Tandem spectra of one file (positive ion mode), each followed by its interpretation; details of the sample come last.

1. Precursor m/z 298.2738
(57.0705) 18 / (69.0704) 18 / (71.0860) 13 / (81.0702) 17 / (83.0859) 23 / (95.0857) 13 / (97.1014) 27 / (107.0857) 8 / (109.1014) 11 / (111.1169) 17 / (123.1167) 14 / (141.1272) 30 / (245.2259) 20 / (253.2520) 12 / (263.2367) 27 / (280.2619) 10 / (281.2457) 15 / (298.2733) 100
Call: The ion is C18H36NO2+. Estimated probability 1.00. Retention 16.1 min.
Annotated peaks: 57.0705 C4H9+; 69.0704 C5H9+; 71.0860 C5H11+; 81.0702 C6H9+; 83.0859 C6H11+; 95.0857 C7H11+; 97.1014 C7H13+; 107.0857 C8H11+; 109.1014 C8H13+; 111.1169 C8H15+; 123.1167 C9H15+; 141.1272 C9H17O+; 245.2259 C18H29+ (2 H2O + NH3 lost); 253.2520 C17H33O+ (CH3NO lost); 263.2367 C18H31O+ (H2O + NH3 lost); 298.2733 C18H36NO2+ precursor

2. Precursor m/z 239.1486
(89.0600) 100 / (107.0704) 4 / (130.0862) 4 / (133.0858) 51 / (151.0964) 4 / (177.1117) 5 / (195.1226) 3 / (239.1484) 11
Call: The ion is C10H23O6+. Class: Organooxygen compounds. Estimated probability 1.00. Retention 21.2 min.
Annotated peaks: 89.0600 C4H9O2+; 133.0858 C6H13O3+; 177.1117 C8H17O4+ (C2H6O2 lost); 239.1484 C10H23O6+ precursor

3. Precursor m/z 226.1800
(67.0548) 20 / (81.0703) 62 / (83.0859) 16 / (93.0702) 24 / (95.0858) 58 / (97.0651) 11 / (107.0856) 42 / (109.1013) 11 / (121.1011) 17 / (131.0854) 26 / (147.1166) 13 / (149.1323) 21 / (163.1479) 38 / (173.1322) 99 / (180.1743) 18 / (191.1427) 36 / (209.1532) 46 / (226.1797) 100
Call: The ion is C13H24NO2+. Estimated probability 1.00. Retention 19.8 min.
Annotated peaks: 67.0548 C5H7+; 81.0703 C6H9+; 83.0859 C6H11+; 93.0702 C7H9+; 95.0858 C7H11+; 97.0651 C6H9O+; 107.0856 C8H11+; 109.1013 C8H13+; 121.1011 C9H13+; 131.0854 C10H11+ (C3H13NO2 lost); 147.1166 C11H15+ (C2H9NO2 lost); 149.1323 C11H17+ (C2H7NO2 lost); 163.1479 C12H19+ (CH5NO2 lost); 173.1322 C13H17+ (2 H2O + NH3 lost); 180.1743 C12H22N+ (CH2O2 lost); 191.1427 C13H19O+ (H2O + NH3 lost); 209.1532 C13H21O2+ (NH3 lost); 226.1797 C13H24NO2+ precursor

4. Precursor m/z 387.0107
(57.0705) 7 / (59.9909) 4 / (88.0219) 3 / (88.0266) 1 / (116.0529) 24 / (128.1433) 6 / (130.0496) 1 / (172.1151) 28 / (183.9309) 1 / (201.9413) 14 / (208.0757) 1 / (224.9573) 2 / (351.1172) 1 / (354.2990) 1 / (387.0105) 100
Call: Unknown. Retention 16.7 min.

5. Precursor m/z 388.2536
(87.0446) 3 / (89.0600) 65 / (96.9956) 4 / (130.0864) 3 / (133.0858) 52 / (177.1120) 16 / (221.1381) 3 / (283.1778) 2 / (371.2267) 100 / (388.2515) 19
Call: Best structure, with high confidence: Octaethylene glycol, OCCOCCOCCOCCOCCOCCOCCOCCO (C16H34O9, [M+NH4]+). Class: Organooxygen compounds. Estimated probability 0.92. Retention 18.7 min.
Annotated peaks: 89.0600 C4H9O2+ (piece *CCOCCO); 133.0858 C6H13O3+ (piece *CCOCCOCCO); 177.1120 C8H17O4+ (piece *CCOCCOCCOCCO); 371.2267 C16H35O9+ (NH3 lost); 388.2515 C16H38NO9+ precursor
Chance of each structure for C16H34O9 [M+NH4]+: 0.92 Octaethylene glycol, OCCOCCOCCOCCOCCOCCOCCOCCO; 0.08 something else

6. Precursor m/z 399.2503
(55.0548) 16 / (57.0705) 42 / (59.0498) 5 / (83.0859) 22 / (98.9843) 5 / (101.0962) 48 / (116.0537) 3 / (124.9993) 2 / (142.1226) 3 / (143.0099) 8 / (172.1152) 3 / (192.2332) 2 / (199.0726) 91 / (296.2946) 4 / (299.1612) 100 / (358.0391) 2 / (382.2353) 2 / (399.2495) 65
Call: Best structure, with high confidence: Tri(butoxyethyl)phosphate, CCCCOCCOP(=O)(OCCOCCCC)OCCOCCCC (C18H39O7P, [M+H]+). Class: Organic phosphoric acids and derivatives. Estimated probability 0.96. Retention 15.8 min.
Annotated peaks: 55.0548 C4H7+; 57.0705 C4H9+ (piece *CCCC); 59.0498 C3H7O+; 83.0859 C6H11+; 98.9843 H4O4P+; 101.0962 C6H13O+ (piece *CCOCCCC); 143.0099 C2H8O5P+; 199.0726 C6H16O5P+; 299.1612 C12H28O6P+ (piece *OP(=O)(OCCOCCCC)OCCOCCCC); 399.2495 C18H40O7P+ precursor
Chance of each structure for C18H39O7P [M+H]+: 0.96 Tri(butoxyethyl)phosphate, CCCCOCCOP(=O)(OCCOCCCC)OCCOCCCC; 0.04 something else

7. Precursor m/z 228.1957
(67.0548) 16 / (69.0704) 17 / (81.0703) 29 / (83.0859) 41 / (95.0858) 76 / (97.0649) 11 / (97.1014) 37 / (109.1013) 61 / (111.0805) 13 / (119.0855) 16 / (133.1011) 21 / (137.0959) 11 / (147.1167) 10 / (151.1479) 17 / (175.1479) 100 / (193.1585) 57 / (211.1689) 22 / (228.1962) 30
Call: The ion is C13H26NO2+. Class: Fatty Acyls. Estimated probability 1.00. Retention 19.8 min.
Annotated peaks: 67.0548 C5H7+; 69.0704 C5H9+; 81.0703 C6H9+; 83.0859 C6H11+; 95.0858 C7H11+; 97.0649 C6H9O+; 97.1014 C7H13+; 109.1013 C8H13+; 111.0805 C7H11O+; 119.0855 C9H11+; 133.1011 C10H13+ (C3H13NO2 lost); 147.1167 C11H15+ (C2H11NO2 lost); 151.1479 C11H19+ (C2H7NO2 lost); 175.1479 C13H19+ (2 H2O + NH3 lost); 193.1585 C13H21O+ (H2O + NH3 lost); 211.1689 C13H23O2+ (NH3 lost); 228.1962 C13H26NO2+ precursor

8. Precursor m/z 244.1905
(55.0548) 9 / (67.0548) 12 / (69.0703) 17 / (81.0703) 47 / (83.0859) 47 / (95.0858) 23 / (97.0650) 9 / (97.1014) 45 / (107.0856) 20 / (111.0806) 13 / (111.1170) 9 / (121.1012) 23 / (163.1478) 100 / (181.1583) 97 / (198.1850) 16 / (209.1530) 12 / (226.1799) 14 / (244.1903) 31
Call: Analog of Brassylic acid (O=C(O)CCCCCCCCCCCC(=O)O); mass difference -0.9840, +HN -O. Formula C13H25NO3, [M+H]+. Reads as O replaced by NH (such as acid to amide). The link is tentative. Retention 19.8 min.
Annotated peaks: 55.0548 C4H7+; 67.0548 C5H7+; 69.0703 C5H9+; 81.0703 C6H9+; 83.0859 C6H11+; 95.0858 C7H11+; 97.0650 C6H9O+; 97.1014 C7H13+; 107.0856 C8H11+; 111.0806 C7H11O+; 121.1012 C9H13+; 163.1478 C12H19+ (CH7NO3 lost); 181.1583 C12H21O+ (CH5NO2 lost); 198.1850 C12H24NO+ (CH2O2 lost); 209.1530 C13H21O2+ (H2O + NH3 lost); 226.1799 C13H24NO2+ (H2O lost); 244.1903 C13H26NO3+ precursor

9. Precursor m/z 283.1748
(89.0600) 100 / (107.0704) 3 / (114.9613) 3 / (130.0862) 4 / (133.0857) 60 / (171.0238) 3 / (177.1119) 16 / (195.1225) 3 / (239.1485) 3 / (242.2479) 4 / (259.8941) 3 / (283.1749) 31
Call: C12H26O7, seen as [M+H]+. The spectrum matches Hexaethylene glycol, OCCOCCOCCOCCOCCOCCO (MSI level 2). Belongs to Organooxygen compounds. Retention 17.5 min.
Annotated peaks: 89.0600 C4H9O2+ (piece *CCOCCO); 133.0857 C6H13O3+ (piece *CCOCCOCCO); 177.1119 C8H17O4+ (piece *CCOCCOCCOCCO); 195.1225 C8H19O5+ (piece *OCCOCCOCCOCCO); 239.1485 C10H23O6+ (C2H4O lost); 283.1749 C12H27O7+ precursor

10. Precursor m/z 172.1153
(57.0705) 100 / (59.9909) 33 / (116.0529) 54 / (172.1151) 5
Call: Ion C9H18NS+, likely [M+H]+ of C9H17NS; structure open. Estimated probability 0.96. Retention 18.1 min.
Annotated peaks: 57.0705 C4H9+; 59.9909 CH2NS+; 116.0529 C5H10NS+ (C4H8 lost); 172.1151 C9H18NS+ precursor
Chance of each structure for C9H17NS [M+H]+: 0.14 1-isothiocyanato-2,4,4-trimethylpentane, CC(CN=C=S)CC(C)(C)C; 0.07 CC(C)CCCCCN=C=S (in silico); 0.05 1-isothiocyanatooctane, CCCCCCCCN=C=S; 0.74 something else

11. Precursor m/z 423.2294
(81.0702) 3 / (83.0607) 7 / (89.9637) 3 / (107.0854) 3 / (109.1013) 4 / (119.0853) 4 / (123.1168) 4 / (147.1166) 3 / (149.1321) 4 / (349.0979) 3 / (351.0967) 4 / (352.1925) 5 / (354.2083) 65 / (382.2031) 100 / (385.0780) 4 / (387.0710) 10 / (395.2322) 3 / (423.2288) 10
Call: Not annotated. Retention 19.1 min.

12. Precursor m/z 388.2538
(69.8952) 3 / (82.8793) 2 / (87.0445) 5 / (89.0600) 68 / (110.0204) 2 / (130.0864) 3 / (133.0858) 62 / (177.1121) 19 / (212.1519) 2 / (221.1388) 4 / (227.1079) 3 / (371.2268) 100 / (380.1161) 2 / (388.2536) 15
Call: Best structure, with high confidence: Octaethylene glycol, OCCOCCOCCOCCOCCOCCOCCOCCO (C16H34O9, [M+NH4]+). Class: Organooxygen compounds. Estimated probability 0.92. Retention 18.0 min.
Annotated peaks: 87.0445 C4H7O2+; 89.0600 C4H9O2+ (piece *CCOCCO); 133.0858 C6H13O3+ (piece *CCOCCOCCO); 177.1121 C8H17O4+ (piece *CCOCCOCCOCCO); 371.2268 C16H35O9+ (NH3 lost); 388.2536 C16H38NO9+ precursor
Chance of each structure for C16H34O9 [M+NH4]+: 0.92 Octaethylene glycol, OCCOCCOCCOCCOCCOCCOCCOCCO; 0.08 something else

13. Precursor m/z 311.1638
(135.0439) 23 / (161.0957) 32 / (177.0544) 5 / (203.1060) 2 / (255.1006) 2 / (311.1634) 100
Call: C20H22O3, seen as [M+H]+. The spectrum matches Avobenzone, COc1ccc(C(=O)CC(=O)c2ccc(C(C)(C)C)cc2)cc1 (MSI level 2). Class: Phenylpropanoids and polyketides > Linear 1,3-diarylpropanoids. Retention 18.3 min.
Annotated peaks: 135.0439 C8H7O2+ methylenedioxybenzyl or methoxybenzoyl; 161.0957 C11H13O+ (piece *C(=O)c1ccc(C(C)(C)C)cc1); 177.0544 C10H9O3+ (piece *C(=O)CC(=O)c1ccc(OC)cc1); 203.1060 C13H15O2+ (piece *C(=O)CC(=O)c1ccc(C(C)(C)C)cc1); 255.1006 C16H15O3+ (piece *c1ccc(C(=O)CC(=O)c2ccc(OC)cc2)cc1); 311.1634 C20H23O3+ precursor

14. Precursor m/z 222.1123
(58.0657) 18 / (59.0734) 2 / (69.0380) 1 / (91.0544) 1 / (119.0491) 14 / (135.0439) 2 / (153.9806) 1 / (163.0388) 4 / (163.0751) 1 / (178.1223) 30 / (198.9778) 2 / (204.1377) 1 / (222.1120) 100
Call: The ion is C12H16NO3+. Estimated probability 1.00. Retention 21.8 min.
Annotated peaks: 58.0657 C3H8N+; 119.0491 C8H7O+; 135.0439 C8H7O2+ (C4H9NO lost); 163.0388 C9H7O3+ (C3H9N lost); 178.1223 C11H16NO+ (CO2 lost); 222.1120 C12H16NO3+ precursor
Chance of each structure for C12H16NO3 [M]+: 0.09 C[N+](C)(C)CC(=O)c1ccc(C(=O)O)cc1 (in silico); 0.07 C[N+](C)(C)C(C(=O)O)C(=O)c1ccccc1 (in silico); 0.84 something else

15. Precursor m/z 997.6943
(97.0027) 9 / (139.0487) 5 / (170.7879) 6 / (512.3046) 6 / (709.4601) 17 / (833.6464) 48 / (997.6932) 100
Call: Unknown. Retention 19.5 min.

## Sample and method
Organism: Solanum
Instrument: Q Exactive Plus
Preparation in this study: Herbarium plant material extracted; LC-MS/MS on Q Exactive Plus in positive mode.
Method: positive mode, Q Exactive Plus
Material: herbarium plant specimen
Title: RFA Herbarium Solanum samples 2018
Keywords: Solanum, Herbarium
